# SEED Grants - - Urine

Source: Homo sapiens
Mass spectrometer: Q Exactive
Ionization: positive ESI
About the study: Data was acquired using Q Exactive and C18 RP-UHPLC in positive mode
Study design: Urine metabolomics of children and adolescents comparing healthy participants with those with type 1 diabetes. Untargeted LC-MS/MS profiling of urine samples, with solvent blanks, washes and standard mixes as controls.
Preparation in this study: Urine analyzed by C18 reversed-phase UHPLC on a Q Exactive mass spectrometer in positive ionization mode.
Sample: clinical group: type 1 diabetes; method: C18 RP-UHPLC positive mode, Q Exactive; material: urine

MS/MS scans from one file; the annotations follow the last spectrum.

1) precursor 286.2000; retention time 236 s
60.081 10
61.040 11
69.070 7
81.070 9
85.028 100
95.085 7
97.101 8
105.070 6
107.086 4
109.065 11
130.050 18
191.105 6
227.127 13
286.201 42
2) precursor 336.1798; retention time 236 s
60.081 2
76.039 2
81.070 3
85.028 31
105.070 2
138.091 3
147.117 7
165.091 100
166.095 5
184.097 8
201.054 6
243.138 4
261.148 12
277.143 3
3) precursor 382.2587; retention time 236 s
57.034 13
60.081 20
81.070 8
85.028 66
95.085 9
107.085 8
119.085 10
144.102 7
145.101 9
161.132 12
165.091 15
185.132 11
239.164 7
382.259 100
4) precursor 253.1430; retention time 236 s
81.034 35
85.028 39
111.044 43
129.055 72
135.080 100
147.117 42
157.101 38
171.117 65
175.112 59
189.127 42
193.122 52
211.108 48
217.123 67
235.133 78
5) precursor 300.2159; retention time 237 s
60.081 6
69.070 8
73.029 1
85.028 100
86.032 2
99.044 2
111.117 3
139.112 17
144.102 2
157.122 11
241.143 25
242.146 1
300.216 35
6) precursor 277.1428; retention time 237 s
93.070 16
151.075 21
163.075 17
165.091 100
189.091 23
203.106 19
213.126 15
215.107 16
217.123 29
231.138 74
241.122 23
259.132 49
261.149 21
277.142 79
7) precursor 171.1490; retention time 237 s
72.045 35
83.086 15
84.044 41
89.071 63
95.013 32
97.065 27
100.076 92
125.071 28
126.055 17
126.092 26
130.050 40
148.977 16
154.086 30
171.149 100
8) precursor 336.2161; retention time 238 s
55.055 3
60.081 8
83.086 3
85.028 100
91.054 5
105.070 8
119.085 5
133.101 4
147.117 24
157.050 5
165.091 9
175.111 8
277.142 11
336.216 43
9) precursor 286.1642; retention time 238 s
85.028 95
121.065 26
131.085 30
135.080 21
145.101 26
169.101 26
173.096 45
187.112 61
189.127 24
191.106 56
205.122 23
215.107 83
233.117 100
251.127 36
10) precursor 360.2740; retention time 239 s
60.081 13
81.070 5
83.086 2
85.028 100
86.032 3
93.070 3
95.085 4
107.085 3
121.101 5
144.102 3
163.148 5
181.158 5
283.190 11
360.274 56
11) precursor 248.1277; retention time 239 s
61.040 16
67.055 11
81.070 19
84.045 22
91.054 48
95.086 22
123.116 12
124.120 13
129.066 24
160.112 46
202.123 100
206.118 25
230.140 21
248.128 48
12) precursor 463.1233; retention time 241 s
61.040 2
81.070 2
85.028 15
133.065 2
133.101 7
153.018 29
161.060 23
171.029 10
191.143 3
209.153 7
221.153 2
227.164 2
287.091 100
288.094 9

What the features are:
1 (286.2000): CAR 8:1, C15H27NO4, [M+H]+; acylcarnitine by its class-specific fragments. Double-bond position and branching are not determined.
Assigned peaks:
- 286.201: precursor
- 227.127: C12H19O4+
- 130.050: C5H8NO3+
- 109.065: C7H9O+
- 107.086: C8H11+
- 105.070: C8H9+
- 97.101: C7H13+
- 95.085: C7H11+
- 85.028: C4H5O2+
- 81.070: C6H9+
- 69.070: C5H9+
- 60.081: C3H10N+
2 (336.1798): Composition C18H26NO5+; not identified further. Class: Carboxylic acids and derivatives.
Assigned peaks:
- 261.148: C16H21O3+
- 184.097: C9H14NO3+
- 165.091: C10H13O2+
- 147.117: C11H15+
- 85.028: C4H5O2+
3 (382.2587): [M+H]+ of CAR 14:3;O, C21H35NO5 (rule-based lipid annotation). The places of the oxygens and of any double bond are not determined.
Assigned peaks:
- 382.259: precursor
- 239.164: C14H23O3+
- 185.132: C14H17+
- 165.091: C10H13O2+
- 161.132: C12H17+
- 145.101: C11H13+
- 144.102: C7H14NO2+
- 119.085: C9H11+
- 107.085: C8H11+
- 95.085: C7H11+
- 85.028: C4H5O2+
- 81.070: C6H9+
- 60.081: C3H10N+
- 57.034: C3H5O+
4 (253.1430): Composition C14H21O4+; not identified further.
Assigned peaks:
- 235.133: C14H19O3+
- 217.123: C14H17O2+
- 193.122: C12H17O2+
- 189.127: C13H17O+
- 175.112: C12H15O+
- 171.117: C13H15+
- 157.101: C12H13+
- 147.117: C11H15+
- 135.080: C9H11O+
- 129.055: C6H9O3+
- 111.044: C6H7O2+
- 85.028: C4H5O2+
- 81.034: C5H5O+
5 (300.2159): acylcarnitine; CAR 9:1; C16H29NO4; [M+H]+.
Assigned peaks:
- 300.216: precursor
- 241.143: C13H21O4+
- 157.122: C9H17O2+
- 139.112: C9H15O+
- 85.028: C4H5O2+
- 69.070: C5H9+
- 60.081: C3H10N+
6 (277.1428): Ion C16H21O4+, likely [M+H]+ of C16H20O4; structure open.
Assigned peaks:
- 277.142: precursor
- 259.132: C16H19O3+
- 241.122: C16H17O2+
- 231.138: C15H19O2+
- 217.123: C14H17O2+
- 215.107: C14H15O2+
- 213.126: C15H17O+
- 203.106: C13H15O2+
- 189.091: C12H13O2+
- 165.091: C10H13O2+
- 163.075: C10H11O2+
- 151.075: C9H11O2+
- 93.070: C7H9+
Chance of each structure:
- CC1=C(C)C(=O)C(CCC2(C)CCC(=O)O2)=C(C)C1=O as [M+H]+: 21%
- CC(=CCC1=C(C)C(=O)C(C)=C(C)C1=O)CCC(=O)O as [M+H]+: 16%
- Tocopheronic acid, CC1=C(C)C(=O)C(CCC(C)(O)CCC(=O)O)=C(C)C1=O as [M+H-H2O]+: 7%
- none of these: 56%
7 (171.1490): Ion C9H19N2O+, likely [M+H]+ of C9H18N2O; structure open.
Assigned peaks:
- 171.149: precursor
- 126.092: C7H12NO+
- 100.076: C5H10NO+
- 97.065: C6H9O+
- 89.071: C3H9N2O+
- 84.044: C4H6NO+
- 83.086: C6H11+
- 72.045: C3H6NO+
Chance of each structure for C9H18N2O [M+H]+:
- 3-Cyclohexyl-1,1-dimethylurea, CN(C)C(=O)NC1CCCCC1: 12%
- none of these: 88%
8 (336.2161): Composition C19H30NO4+; not identified further. Class: Fatty Acyls.
Assigned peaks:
- 336.216: precursor
- 277.142: C16H21O4+
- 175.111: C12H15O+
- 165.091: C10H13O2+
- 157.050: C7H9O4+
- 147.117: C11H15+
- 119.085: C9H11+
- 105.070: C8H9+
- 91.054: C7H7+
- 85.028: C4H5O2+
- 60.081: C3H10N+
9 (286.1642): Level 3: CAR 7:2;O | C14H23NO5 | [M+H]+. Only the carbons, unsaturation and extra oxygens of the chain are known.
Assigned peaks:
- 251.127: C14H19O4+
- 233.117: C14H17O3+
- 215.107: C14H15O2+
- 205.122: C13H17O2+
- 191.106: C12H15O2+
- 189.127: C13H17O+
- 187.112: C13H15O+
- 173.096: C12H13O+
- 169.101: C13H13+
- 145.101: C11H13+
- 135.080: C9H11O+
- 131.085: C10H11+
- 121.065: C8H9O+
- 85.028: C4H5O2+
10 (360.2740): acylcarnitine; CAR 12:0;O; C19H37NO5; [M+H]+. The places of the oxygens and of any double bond are not determined.
Assigned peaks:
- 360.274: precursor
- 283.190: C16H27O4+
- 181.158: C12H21O+
- 163.148: C12H19+
- 121.101: C9H13+
- 95.085: C7H11+
- 85.028: C4H5O2+
- 81.070: C6H9+
- 60.081: C3H10N+
11 (248.1277): Ion C14H18NO3+, likely [M+H]+ of C14H17NO3; structure open.
Assigned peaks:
- 248.128: precursor
- 206.118: C12H16NO2+
- 202.123: C13H16NO+
- 160.112: C11H14N+
- 123.116: C9H15+
- 95.086: C7H11+
- 91.054: C7H7+
- 84.045: C4H6NO+
- 81.070: C6H9+
- 67.055: C5H7+
Chance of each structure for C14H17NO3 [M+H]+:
- 2-(4-oxopent-2-en-2-ylamino)-3-phenylpropanoic acid, CC(=O)C=C(C)NC(Cc1ccccc1)C(=O)O: 19%
- none of these: 81%
12 (463.1233): Composition C22H23O11+; not identified further. Class: Flavonoids.
Assigned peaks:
- 287.091: C16H15O5+
- 171.029: C7H7O5+
- 161.060: C10H9O2+
- 153.018: C7H5O4+
- 133.101: C10H13+
- 85.028: C4H5O2+
